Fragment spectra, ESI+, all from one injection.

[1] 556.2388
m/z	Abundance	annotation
91.0548	382	C7H7+
103.0546	236	C8H7+
105.0703	159	C8H9+
119.0494	539	C8H7O+
131.0493	456	C9H7O+
133.0652	136	C9H9O+
137.0598	999	C8H9O2+
147.0440	178	C9H7O2+
151.0754	239	C9H11O2+
161.0598	297	C10H9O2+
163.0755	533	C10H11O2+
175.0754	316	C11H11O2+
179.0704	283	C10H11O3+
187.0750	162	C12H11O2+
193.0860	111	C11H13O3+
309.1123	202
311.1277	172
341.1378	117
Which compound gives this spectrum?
Ion formula C26H38NO12+; adduct and structure open. Collision energy 27.5.

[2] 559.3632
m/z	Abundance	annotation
55.0551	280	C4H7+
67.0551	424	C5H7+
79.0549	425	C6H7+
81.0706	499	C6H9+
91.0548	354	C7H7+
93.0705	461	C7H9+
95.0861	267	C7H11+
105.0703	295	C8H9+
107.0860	279	C8H11+
109.1016	164	C8H13+
119.0859	193	C9H11+
121.1016	169	C9H13+
133.1013	315	C10H13+
467.3155	162
513.3567	162
531.3693	168	C32H51O6+
541.3529	438	C33H49O6+
559.3630	999	C33H51O7+ precursor
Which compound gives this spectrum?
Ion formula C33H51O7+; adduct and structure open. Collision energy 27.5.

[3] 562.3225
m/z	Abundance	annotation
67.0551	353	C5H7+
69.0707	119	C5H9+
79.0550	248	C6H7+
81.0706	363	C6H9+
83.0499	88	C5H7O+
91.0548	313	C7H7+
93.0705	193	C7H9+
95.0862	115	C7H11+
105.0703	288	C8H9+
107.0860	273	C8H11+
109.1016	373	C8H13+
133.1013	505	C10H13+
151.1120	210	C10H15O+
253.1435	999	C14H21O4+
271.1536	167
273.1852	174	C18H25O2+
291.1953	209
365.2324	771	C21H33O5+
Best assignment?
C27H48NO11+; most likely C27H44O11 as [M+NH4]+. No structure assigned. Collision energy 27.5.

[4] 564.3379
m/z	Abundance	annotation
67.0551	529	C5H7+
69.0707	299	C5H9+
79.0549	462	C6H7+
81.0706	666	C6H9+
91.0548	377	C7H7+
93.0705	559	C7H9+
95.0862	251	C7H11+
105.0704	267	C8H9+
107.0860	315	C8H11+
119.0859	215	C9H11+
133.1012	204	C10H13+
159.1169	233	C12H15+
177.1277	213	C12H17O+
255.1591	472	C14H23O4+
269.1750	999	C15H25O4+
275.2006	323	C18H27O2+
349.2372	660
367.2481	226	C21H35O5+
Annotation?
C27H50NO11+; most likely C27H46O11 as [M+NH4]+. No structure assigned. Collision energy 27.5.

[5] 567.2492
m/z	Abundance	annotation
56.0504	77	C3H6N+
61.0116	73	C2H5S+
86.0971	33
88.0400	71	C3H6NO2+
98.0606	66	C5H8NO+
103.0547	43	C8H7+
104.0534	189	C4H10NS+
120.0811	999	C8H10N+
146.0636	158	C6H12NOS+
174.0586	137	C7H12NO2S+
175.0866	32
235.1078	155	C12H15N2O3+
263.1032	64	C13H15N2O4+
279.1705	79	C15H23N2O3+
289.0854	141
408.1586	31
Annotation?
C26H39N4O8S+; most likely C26H38N4O8S as [M+H]+. No structure assigned. Collision energy 27.5.
Ranked candidates for C26H38N4O8S [M+H]+: CSCCC(NC(C)=O)C(=O)NC(CC(=O)O)C(=O)NC(Cc1ccccc1)C(=O)NC(CC(C)C)C(=O)O (in silico): 0.09; CCC(C)C(NC(=O)C(Cc1ccccc1)NC(=O)C(CC(=O)O)NC(=O)C(CCSC)NC(C)=O)C(=O)O (in silico): 0.04; not listed: 0.87

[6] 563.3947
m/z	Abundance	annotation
67.0551	678	C5H7+
79.0550	369	C6H7+
81.0706	999	C6H9+
91.0548	343	C7H7+
93.0705	450	C7H9+
95.0861	532	C7H11+
105.0703	386	C8H9+
107.0860	387	C8H11+
119.0859	349	C9H11+
121.1015	366	C9H13+
123.1172	263	C9H15+
147.1169	528	C11H15+
261.2217	305	C18H29O+
267.1595	414	C15H23O4+
285.1699	400	C15H25O5+
335.2581	652	C21H35O3+
545.3830	341
563.3899	312	C33H55O7+ precursor
Annotation?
Ion formula C33H55O7+; adduct and structure open. Collision energy 27.5.

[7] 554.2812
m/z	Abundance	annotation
60.0453	200	C2H6NO+
69.0344	106	C4H5O+
71.0499	84	C4H7O+
79.0550	67	C6H7+
85.0291	131	C4H5O2+
97.0653	73	C6H9O+
110.0605	75	C6H8NO+
122.0604	74	C7H8NO+
132.0657	158	C5H10NO3+
158.0813	121	C7H12NO3+
302.1750	69	C18H24NO3+
320.1859	94
338.1963	234
356.2072	235	C18H30NO6+
374.2177	238	C18H32NO7+
392.2283	214	C18H34NO8+
536.2706	349	C24H42NO12+
554.2811	999	C24H44NO13+ precursor
What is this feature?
Ion formula C24H44NO13+; adduct and structure open. Collision energy 27.5.

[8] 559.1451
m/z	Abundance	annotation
153.0184	216	C7H5O4+
187.0755	50	C12H11O2+
282.0526	41
311.0551	274	C17H11O6+
339.0865	269	C19H15O6+
383.1127	999	C21H19O7+
559.1447	71	C27H27O13+ precursor
What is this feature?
C27H27O13+; most likely C27H26O13 as [M+H]+. No structure assigned. Collision energy 27.5.

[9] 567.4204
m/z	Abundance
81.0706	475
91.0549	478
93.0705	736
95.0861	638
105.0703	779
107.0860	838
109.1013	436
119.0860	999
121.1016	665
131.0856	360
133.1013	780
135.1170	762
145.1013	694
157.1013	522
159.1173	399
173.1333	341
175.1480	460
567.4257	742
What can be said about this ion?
No annotation. Collision energy 27.5.

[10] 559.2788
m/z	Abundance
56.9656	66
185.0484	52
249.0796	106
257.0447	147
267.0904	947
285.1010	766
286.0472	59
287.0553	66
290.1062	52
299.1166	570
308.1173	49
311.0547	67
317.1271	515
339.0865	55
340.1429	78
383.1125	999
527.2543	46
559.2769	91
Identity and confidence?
Unassigned. Collision energy 27.5.

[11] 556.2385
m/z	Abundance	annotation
85.0291	139	C4H5O2+
91.0549	379	C7H7+
103.0548	323	C8H7+
105.0704	172	C8H9+
119.0496	472	C8H7O+
131.0493	470	C9H7O+
133.0646	126	C9H9O+
137.0598	999	C8H9O2+
147.0443	196	C9H7O2+
151.0755	245	C9H11O2+
161.0599	322	C10H9O2+
163.0755	599	C10H11O2+
175.0756	333	C11H11O2+
179.0705	314	C10H11O3+
309.1122	226
311.1281	205
341.1389	144
524.2984	177
Annotation?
Ion formula C26H38NO12+; adduct and structure open. Collision energy 27.5.

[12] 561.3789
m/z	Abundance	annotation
67.0551	627	C5H7+
79.0550	507	C6H7+
81.0706	699	C6H9+
91.0548	280	C7H7+
93.0705	705	C7H9+
95.0861	726	C7H11+
105.0704	209	C8H9+
107.0860	456	C8H11+
119.0859	221	C9H11+
121.1014	272	C9H13+
135.1170	492	C10H15+
145.1013	347	C11H13+
163.1119	544	C11H15O+
227.1279	985	C12H19O4+
261.2217	261	C18H29O+
283.1542	448	C15H23O5+
335.2581	999	C21H35O3+
543.3690	631	C33H51O6+
Identity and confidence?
Ion formula C33H53O7+; adduct and structure open. Collision energy 27.5.

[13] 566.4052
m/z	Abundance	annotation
55.0551	161	C4H7+
67.0551	296	C5H7+
69.0707	160	C5H9+
79.0549	604	C6H7+
81.0706	369	C6H9+
91.0548	247	C7H7+
93.0704	879	C7H9+
95.0861	291	C7H11+
105.0704	186	C8H9+
107.0859	470	C8H11+
109.1016	142	C8H13+
119.0858	158	C9H11+
121.1015	448	C9H13+
133.1015	160	C10H13+
135.1170	449	C10H15+
149.1325	271	C11H17+
259.2060	132	C18H27O+
291.2319	999	C19H31O2+
Annotation?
C32H56NO7+; most likely C32H52O7 as [M+NH4]+. No structure assigned. Likely class: Fatty Acyls. Collision energy 27.5.

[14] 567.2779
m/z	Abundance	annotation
55.0551	5	C4H7+
67.0550	8	C5H7+
185.0427	10	C6H10NaO5+
201.0373	7	C6H10NaO6+
203.0523	13	C6H12NaO6+
259.0784	18
331.1004	19	C12H20NaO9+
387.1628	7	C16H28NaO9+
401.1773	5
405.2245	16
567.2776	999	C27H44NaO11+ precursor
Identity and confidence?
C27H44NaO11+; most likely C27H44O11 as [M+Na]+. No structure assigned. Collision energy 27.5.

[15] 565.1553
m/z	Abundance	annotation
69.0343	120	C4H5O+
165.0185	94	C8H5O4+
267.0652	89	C16H11O4+
281.0808	85	C17H13O4+
283.0602	999	C16H11O5+
284.0677	93
295.0607	138	C17H11O5+
309.0753	243
313.0707	980	C17H13O6+
323.0916	173	C19H15O5+
337.0705	444
349.0708	122
361.0708	97
367.0815	289	C20H15O7+
379.0814	201
397.0919	207	C21H17O8+
415.1025	451	C21H19O9+
433.1134	519	C21H21O10+
What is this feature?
C26H29O14+; most likely C26H28O14 as [M+H]+. No structure assigned. Collision energy 27.5.
Ranked candidates for C26H28O14 [M+H]+: O=c1cc(-c2ccc(O)cc2)oc2c(C3OC(CO)C(O)C(O)C3OC3OCC(O)C(O)C3O)c(O)cc(O)c12: 0.33; Isovitexin 2''-O-arabinoside, O=c1cc(-c2ccc(O)cc2)oc2cc(O)c(C3OC(CO)C(O)C(O)C3OC3OCC(O)C(O)C3O)c(O)c12: 0.13; not listed: 0.54

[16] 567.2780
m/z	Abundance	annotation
67.0550	17	C5H7+
70.9501	10
79.0551	9	C6H7+
81.0344	9	C5H5O+
81.0706	14	C6H9+
93.0704	9	C7H9+
95.0861	11	C7H11+
109.1015	10	C8H13+
185.0426	10	C6H10NaO5+
331.1004	40	C12H20NaO9+
349.1681	13
373.1464	14
387.1644	9	C16H28NaO9+
405.2245	13
455.1893	18	C20H32NaO10+
469.2047	46	C21H34NaO10+
549.2675	216	C27H42NaO10+
567.2767	999	C27H44NaO11+ precursor
Best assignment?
C27H44NaO11+; most likely C27H44O11 as [M+Na]+. No structure assigned. Collision energy 27.5.

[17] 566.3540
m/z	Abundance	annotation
55.0551	163	C4H7+
67.0551	468	C5H7+
69.0707	155	C5H9+
71.0864	161	C5H11+
79.0550	264	C6H7+
81.0706	539	C6H9+
91.0549	200	C7H7+
93.0704	439	C7H9+
95.0862	198	C7H11+
99.0809	150	C6H11O+
105.0704	167	C8H9+
107.0860	187	C8H11+
149.1328	161	C11H17+
159.1172	172	C12H15+
177.1273	233	C12H17O+
269.1750	999	C15H25O4+
277.2166	166	C18H29O2+
351.2530	476
What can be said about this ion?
C27H52NO11+; most likely C27H48O11 as [M+NH4]+. No structure assigned. Collision energy 27.5.

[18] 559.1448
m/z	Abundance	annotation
257.0446	245	C14H9O5+
258.0525	143	C14H10O5+•
286.0472	391	C15H10O6+•
287.0551	124	C15H11O6+
383.1125	999	C21H19O7+
559.1448	97	C27H27O13+ precursor
What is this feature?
C27H27O13+; most likely C27H26O13 as [M+H]+. No structure assigned. Likely class: Flavonoids. Collision energy 27.5.

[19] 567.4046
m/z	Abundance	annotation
55.0551	375	C4H7+
67.0551	532	C5H7+
69.0707	302	C5H9+
79.0550	519	C6H7+
81.0706	526	C6H9+
91.0549	681	C7H7+
93.0705	513	C7H9+
95.0861	386	C7H11+
105.0704	749	C8H9+
107.0860	308	C8H11+
117.0702	275	C9H9+
119.0858	562	C9H11+
131.0858	323	C10H11+
133.1014	416	C10H13+
145.1012	298	C11H13+
275.2008	872	C18H27O2+
549.3936	291
567.4041	999	C36H55O5+ precursor
Which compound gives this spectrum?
Ion formula C36H55O5+; adduct and structure open. Collision energy 27.5.

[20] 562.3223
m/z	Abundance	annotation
55.0187	87	C3H3O+
55.0551	95	C4H7+
67.0551	373	C5H7+
79.0549	185	C6H7+
81.0706	374	C6H9+
91.0548	322	C7H7+
93.0704	203	C7H9+
95.0861	112	C7H11+
105.0704	261	C8H9+
107.0860	230	C8H11+
109.1016	374	C8H13+
133.1013	465	C10H13+
151.1120	253	C10H15O+
253.1436	845	C14H21O4+
271.1538	125
273.1848	123	C18H25O2+
291.1959	159	C18H27O3+
365.2324	999	C21H33O5+
Annotation?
C27H48NO11+; most likely C27H44O11 as [M+NH4]+. No structure assigned. Collision energy 27.5.

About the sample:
Organism listed for the study: Broussonetia papyrifera
MS platform: Q Exactive
Dataset: Reference metabolome of Broussonetia papyrifera, several tissues, redundant spectra removed
